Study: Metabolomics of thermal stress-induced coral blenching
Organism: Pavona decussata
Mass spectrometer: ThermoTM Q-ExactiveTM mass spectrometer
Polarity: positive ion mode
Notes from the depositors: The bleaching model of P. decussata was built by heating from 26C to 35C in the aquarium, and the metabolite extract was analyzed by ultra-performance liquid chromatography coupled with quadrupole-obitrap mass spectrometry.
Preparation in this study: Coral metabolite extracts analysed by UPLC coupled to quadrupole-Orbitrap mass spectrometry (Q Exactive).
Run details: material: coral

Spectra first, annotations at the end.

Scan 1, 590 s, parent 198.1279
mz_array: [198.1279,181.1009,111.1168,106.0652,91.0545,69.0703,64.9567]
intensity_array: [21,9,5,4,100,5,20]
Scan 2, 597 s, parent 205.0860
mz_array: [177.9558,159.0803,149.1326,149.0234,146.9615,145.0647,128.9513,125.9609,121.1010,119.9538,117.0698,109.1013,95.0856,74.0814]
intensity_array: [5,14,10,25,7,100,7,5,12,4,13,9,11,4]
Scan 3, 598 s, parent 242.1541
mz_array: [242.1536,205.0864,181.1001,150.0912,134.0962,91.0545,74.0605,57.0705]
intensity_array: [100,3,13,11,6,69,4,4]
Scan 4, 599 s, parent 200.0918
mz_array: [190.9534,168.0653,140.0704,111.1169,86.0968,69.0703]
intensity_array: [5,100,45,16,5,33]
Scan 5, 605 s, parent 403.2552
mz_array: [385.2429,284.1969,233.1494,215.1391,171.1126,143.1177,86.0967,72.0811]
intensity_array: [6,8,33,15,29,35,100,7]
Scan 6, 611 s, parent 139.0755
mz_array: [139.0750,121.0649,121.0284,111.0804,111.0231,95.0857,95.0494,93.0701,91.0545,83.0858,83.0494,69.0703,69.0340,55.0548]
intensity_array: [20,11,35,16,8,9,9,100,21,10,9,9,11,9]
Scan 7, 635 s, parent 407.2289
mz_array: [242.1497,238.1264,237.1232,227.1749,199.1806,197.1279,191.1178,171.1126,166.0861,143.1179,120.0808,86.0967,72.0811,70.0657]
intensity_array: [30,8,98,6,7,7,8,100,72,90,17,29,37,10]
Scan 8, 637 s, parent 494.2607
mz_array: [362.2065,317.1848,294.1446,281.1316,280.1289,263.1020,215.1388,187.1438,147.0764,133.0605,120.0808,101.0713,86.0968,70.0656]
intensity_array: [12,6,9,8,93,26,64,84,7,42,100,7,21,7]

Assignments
1 (198.1279): The ion is C14H16N+. Class: Benzene and substituted derivatives.
2 (205.0860): The ion is C12H13O3+.
3 (242.1541): The ion is C16H20NO+. Class: Benzene and substituted derivatives.
4 (200.0918): The ion is C9H14NO4+.
5 (403.2552): Peaks explained: 233.1494 C10H21N2O4+, 171.1126 C8H15N2O2+, 143.1177 C7H15N2O+, 86.0967 C5H12N+. Likely formula C18H34N4O6 ([M+H]+, ion C18H35N4O6+). Class: Polypeptides.
6 (139.0755): The ion is C8H11O2+.
7 (407.2289): Likely formula C20H30N4O5 ([M+H]+, ion C20H31N4O5+). Class: Polypeptides.
Possible structures for C20H30N4O5 [M+H]+ (probability): CC(N)C(=O)NC(C(=O)NC(C)C(=O)NC(Cc1ccccc1)C(=O)O)C(C)C 0.30 | CC(NC(=O)C(C)NC(=O)C(N)C(C)C)C(=O)NC(Cc1ccccc1)C(=O)O 0.28 | other 0.42
8 (494.2607): Fragment formulas: 280.1289 C13H18N3O4+, 120.0808 C8H10N+. Likely formula C23H35N5O7 ([M+H]+, ion C23H36N5O7+). Class: Polypeptides.
